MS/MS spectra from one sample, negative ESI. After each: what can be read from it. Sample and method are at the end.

Spectrum(spectrum="S1", precursor_mz=343.1552, charge_state="1-", collision_energy=27.5, data=[(311.129, 6, "C19H19O4-"), (313.145, 100, "C19H21O4-"), (314.148, 11), (343.155, 74, "C20H23O5- (precursor)")])
ID: Composition C20H23O5-; not identified further. Estimated probability 1.00.

Spectrum(spectrum="S2", precursor_mz=343.1917, charge_state="1-", collision_energy=27.5, data=[(89.050, 1), (112.988, 1, "C4HO4-"), (201.057, 1), (269.120, 3), (281.118, 4, "C18H17O3-"), (295.133, 1), (296.139, 2), (309.148, 2), (311.131, 1), (311.166, 31, "C20H23O3-"), (312.169, 4), (325.146, 2), (343.192, 100, "C21H27O4- (precursor)")])
ID: Likely formula C21H28O4 ([M-H]-, ion C21H27O4-). Estimated probability 0.93.
Structure candidates for C21H28O4 [M-H]-, most likely first: C=C(C)C1=C(O)C(=O)C2=C(CCC3(OC)C(C)(C)CCCC23C)C1=O, p=0.05; C=C(C)C1=C(O)C2=C(C(=O)C1=O)C1(C)CCCC(C)(C)C1(OC)CC2, p=0.04; COC(C)(C)c1cc2c(cc1O)C1(C)CCCC(C)(C)C1=C(O)C2=O, p=0.03; not listed, p=0.88

Spectrum(spectrum="S3", precursor_mz=343.2127, charge_state="1-", collision_energy=27.5, data=[(57.035, 5, "C3H5O-"), (71.050, 4, "C4H7O-"), (83.050, 3, "C5H7O-"), (84.022, 4), (85.030, 4, "C4H5O2-"), (87.045, 7, "C4H7O2-"), (95.050, 8, "C6H7O-"), (97.066, 3, "C6H9O-"), (119.051, 4, "C8H7O-"), (135.082, 3, "C9H11O-"), (171.103, 29, "C9H15O3-"), (209.119, 6, "C12H17O3-"), (211.134, 21, "C12H19O3-"), (229.145, 20, "C12H21O4-"), (237.150, 22, "C14H21O3-"), (289.181, 3, "C18H25O3-"), (325.202, 15, "C18H29O5-"), (343.213, 100, "C18H31O6- (precursor)")])
ID: Composition C18H31O6-; not identified further. Class: Fatty Acyls. Estimated probability 1.00.

Spectrum(spectrum="S4", precursor_mz=343.2128, charge_state="1-", collision_energy=27.5, data=[(59.014, 48, "C2H3O2-"), (83.050, 2, "C5H7O-"), (84.022, 3), (85.030, 5, "C4H5O2-"), (95.050, 4, "C6H7O-"), (97.066, 4, "C6H9O-"), (123.082, 2, "C8H11O-"), (165.129, 3, "C11H17O-"), (167.108, 3, "C10H15O2-"), (171.103, 8, "C9H15O3-"), (211.134, 8, "C12H19O3-"), (229.144, 14, "C12H21O4-"), (325.203, 5, "C18H29O5-"), (343.213, 100, "C18H31O6- (precursor)")])
ID: Likely formula C18H32O6 ([M-H]-, ion C18H31O6-). Estimated probability 0.99.

Spectrum(spectrum="S5", precursor_mz=343.2491, charge_state="1-", collision_energy=27.5, data=[(75.009, 6, "C2H3O3-"), (87.009, 54, "C3H3O3-"), (105.019, 100, "C3H5O4-"), (255.233, 97, "C16H31O2-"), (256.237, 6), (258.050, 5), (267.030, 5), (343.248, 6, "C19H35O5- (precursor)")])
ID: Composition C19H35O5-; not identified further. Class: Fatty Acyls. Estimated probability 1.00.

Spectrum(spectrum="S6", precursor_mz=343.2492, charge_state="1-", collision_energy=27.5, data=[(69.035, 2, "C4H5O-"), (83.050, 1, "C5H7O-"), (99.082, 8, "C6H11O-"), (121.102, 5, "C9H13-"), (125.098, 2, "C8H13O-"), (127.113, 2, "C8H15O-"), (137.097, 2, "C9H13O-"), (139.113, 2, "C9H15O-"), (171.103, 37, "C9H15O3-"), (172.106, 2), (193.124, 15), (211.134, 3, "C12H19O3-"), (225.150, 18, "C13H21O3-"), (226.153, 2), (243.160, 8, "C13H23O4-"), (293.213, 3, "C18H29O3-"), (343.249, 100, "C19H35O5- (precursor)")])
ID: Likely formula C19H36O5 ([M-H]-, ion C19H35O5-). Class: Fatty Acyls. Estimated probability 1.00.
Structure candidates for C19H36O5 [M-H]-, most likely first: 9,13-dihydroxy-12-methoxyoctadec-10-enoic acid, CCCCCC(O)C(C=CC(O)CCCCCCCC(=O)O)OC, p=0.30; 9,13-dihydroxy-10-methoxyoctadec-11-enoic acid, CCCCCC(O)C=CC(OC)C(O)CCCCCCCC(=O)O, p=0.05; 12,13-dihydroxy-11-methoxy-9-octadecenoic acid, CCCCCC(O)C(O)C(C=CCCCCCCCC(=O)O)OC, p=0.04; not listed, p=0.61

Spectrum(spectrum="S7", precursor_mz=343.2492, charge_state="1-", collision_energy=27.5, data=[(83.050, 2, "C5H7O-"), (99.082, 7, "C6H11O-"), (121.102, 5, "C9H13-"), (137.098, 2, "C9H13O-"), (171.103, 35, "C9H15O3-"), (172.106, 1), (175.113, 2, "C12H15O-"), (193.123, 11), (211.134, 2, "C12H19O3-"), (225.150, 17, "C13H21O3-"), (243.160, 6, "C13H23O4-"), (293.213, 3, "C18H29O3-"), (343.249, 100, "C19H35O5- (precursor)")])
ID: Likely formula C19H36O5 ([M-H]-, ion C19H35O5-). Class: Fatty Acyls. Estimated probability 0.99.
Structure candidates for C19H36O5 [M-H]-, most likely first: 9,13-dihydroxy-12-methoxyoctadec-10-enoic acid, CCCCCC(O)C(C=CC(O)CCCCCCCC(=O)O)OC, p=0.30; 9,13-dihydroxy-10-methoxyoctadec-11-enoic acid, CCCCCC(O)C=CC(OC)C(O)CCCCCCCC(=O)O, p=0.05; 12,13-dihydroxy-11-methoxy-9-octadecenoic acid, CCCCCC(O)C(O)C(C=CCCCCCCCC(=O)O)OC, p=0.04; not listed, p=0.61

Spectrum(spectrum="S8", precursor_mz=343.2494, charge_state="1-", collision_energy=27.5, data=[(121.102, 12, "C9H13-"), (139.113, 3, "C9H15O-"), (171.103, 67, "C9H15O3-"), (172.106, 3), (343.249, 100, "C19H35O5- (precursor)")])
ID: Likely formula C19H36O5 ([M-H]-, ion C19H35O5-). Class: Fatty Acyls. Estimated probability 0.98.
Structure candidates for C19H36O5 [M-H]-, most likely first: 9,13-dihydroxy-10-methoxyoctadec-11-enoic acid, CCCCCC(O)C=CC(OC)C(O)CCCCCCCC(=O)O, p=0.30; 9,12-dihydroxy-13-methoxyoctadec-10-enoic acid, CCCCCC(OC)C(O)C=CC(O)CCCCCCCC(=O)O, p=0.06; 9,13-dihydroxy-12-methoxyoctadec-10-enoic acid, CCCCCC(O)C(C=CC(O)CCCCCCCC(=O)O)OC, p=0.05; not listed, p=0.59

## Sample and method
Organism listed for the study: Scutellaria barbata
Mass spectrometer: Q Exactive
Study: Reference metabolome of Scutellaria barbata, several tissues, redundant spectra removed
